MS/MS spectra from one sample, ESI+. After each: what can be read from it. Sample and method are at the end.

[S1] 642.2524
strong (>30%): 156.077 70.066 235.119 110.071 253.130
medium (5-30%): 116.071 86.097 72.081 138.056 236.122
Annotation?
Ion formula C29H36N7O10+; adduct and structure open. Elutes at 1.5 min.
Peaks: 70.066: C4H8N+ | 72.081: C4H10N+ | 86.097: C5H12N+ | 110.071: C5H8N3+ | 116.071: C5H10NO2+ | 138.056: C7H8NO2+ | 156.077: C6H10N3O2+

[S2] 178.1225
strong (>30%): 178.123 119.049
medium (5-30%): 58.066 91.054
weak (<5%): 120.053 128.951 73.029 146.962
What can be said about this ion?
Ion formula C11H16NO+; adduct and structure open. Elutes at 1.5 min.
Peaks: 58.066: C3H8N+ | 91.054: C7H7+ | 119.049: C8H7O+ | 178.123: C11H16NO+ precursor
Structure candidates for C11H16NO [M]+, most likely first: 0.34 (3-formylphenyl)methyl-trimethylazanium, C[N+](C)(C)Cc1cccc(C=O)c1 | 0.27 (2-formylphenyl)methyl-trimethylazanium, C[N+](C)(C)Cc1ccccc1C=O | 0.16 trimethyl(phenacyl)azanium, C[N+](C)(C)CC(=O)c1ccccc1 | 0.04 (4-formylphenyl)methyl-trimethylazanium, C[N+](C)(C)Cc1ccc(C=O)cc1 | 0.19 none of these

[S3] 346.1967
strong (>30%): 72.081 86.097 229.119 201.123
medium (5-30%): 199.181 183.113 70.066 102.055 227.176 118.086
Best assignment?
C15H28N3O6+; most likely C15H27N3O6 as [M+H]+. No structure assigned. Elutes at 1.5 min.
Peaks: 70.066: C4H8N+ | 72.081: C4H10N+ | 86.097: C5H12N+ | 102.055: C4H8NO2+ | 118.086: C5H12NO2+ | 183.113: C9H15N2O2+ | 199.181: C11H23N2O+ | 201.123: C9H17N2O3+ | 227.176: C12H23N2O2+ | 229.119: C10H17N2O4+

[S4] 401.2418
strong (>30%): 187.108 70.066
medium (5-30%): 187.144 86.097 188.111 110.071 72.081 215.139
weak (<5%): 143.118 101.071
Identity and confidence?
C18H33N4O6+; most likely C18H32N4O6 as [M+H]+. No structure assigned. Elutes at 1.5 min.
Peaks: 70.066: C4H8N+ | 72.081: C4H10N+ | 86.097: C5H12N+ | 101.071: C4H9N2O+ | 110.071: C5H8N3+ | 143.118: C7H15N2O+ | 187.108: C8H15N2O3+ | 187.144: C9H19N2O2+ | 215.139: C10H19N2O3+

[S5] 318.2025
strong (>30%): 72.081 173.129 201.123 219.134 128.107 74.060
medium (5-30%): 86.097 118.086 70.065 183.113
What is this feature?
C14H28N3O5+; most likely C14H27N3O5 as [M+H]+. No structure assigned. Elutes at 1.5 min.
Peaks: 70.065: C4H8N+ | 72.081: C4H10N+ | 74.060: C3H8NO+ | 86.097: C5H12N+ | 118.086: C5H12NO2+ | 128.107: C7H14NO+ | 173.129: C8H17N2O2+ | 183.113: C9H15N2O2+ | 201.123: C9H17N2O3+ | 219.134: C9H19N2O4+
Structure candidates for C14H27N3O5 [M+H]+, most likely first: 0.49 Val-Thr-Val, CC(C)C(N)C(=O)NC(C(=O)NC(C(=O)O)C(C)C)C(C)O | 0.51 none of these

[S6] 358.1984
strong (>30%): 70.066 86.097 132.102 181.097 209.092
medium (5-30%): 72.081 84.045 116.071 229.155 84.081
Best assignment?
C16H28N3O6+; most likely C16H27N3O6 as [M+H]+. No structure assigned. Likely class: Carboxylic acids and derivatives. Elutes at 1.5 min.
Peaks: 70.066: C4H8N+ | 72.081: C4H10N+ | 84.045: C4H6NO+ | 84.081: C5H10N+ | 86.097: C5H12N+ | 116.071: C5H10NO2+ | 132.102: C6H14NO2+ | 181.097: C9H13N2O2+ | 209.092: C10H13N2O3+ | 229.155: C11H21N2O3+
Structure candidates for C16H27N3O6 [M+H]+, most likely first: 0.12 Pro-Glu-Ile, CCC(C)C(NC(=O)C(CCC(=O)O)NC(=O)C1CCCN1)C(=O)O | 0.03 Glu-Ile-Pro, CCC(C)C(NC(=O)C(N)CCC(=O)O)C(=O)N1CCCC1C(=O)O | 0.85 none of these

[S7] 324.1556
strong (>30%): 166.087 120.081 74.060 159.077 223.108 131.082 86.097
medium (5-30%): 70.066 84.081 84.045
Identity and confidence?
Ion formula C15H22N3O5+; adduct and structure open. Likely class: Polypeptides. May be an in-source fragment. Elutes at 1.5 min.
Peaks: 70.066: C4H8N+ | 74.060: C3H8NO+ | 84.045: C4H6NO+ | 84.081: C5H10N+ | 86.097: C5H12N+ | 131.082: C5H11N2O2+ | 159.077: C6H11N2O3+ | 166.087: C9H12NO2+ | 223.108: C11H15N2O3+

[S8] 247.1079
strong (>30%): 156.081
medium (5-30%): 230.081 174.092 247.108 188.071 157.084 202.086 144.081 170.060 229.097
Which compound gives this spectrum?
Ion formula C13H15N2O3+; adduct and structure open. Elutes at 1.5 min.
Peaks: 144.081: C10H10N+ | 156.081: C11H10N+ | 170.060: C11H8NO+ | 174.092: C11H12NO+ | 188.071: C11H10NO2+ | 202.086: C12H12NO2+ | 229.097: C13H13N2O2+ | 230.081: C13H12NO3+ | 247.108: C13H15N2O3+ precursor

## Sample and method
Species: Mus musculus
Mass spectrometer: Q Exactive
Study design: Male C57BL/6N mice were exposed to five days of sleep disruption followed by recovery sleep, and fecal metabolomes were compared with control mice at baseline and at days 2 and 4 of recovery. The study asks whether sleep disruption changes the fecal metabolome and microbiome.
Method: C18 UHPLC, Q Exactive, positive mode
Strain: C57BL/6N
Material: feces
Title: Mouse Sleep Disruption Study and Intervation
Keywords: Sleep Disruption
MassIVE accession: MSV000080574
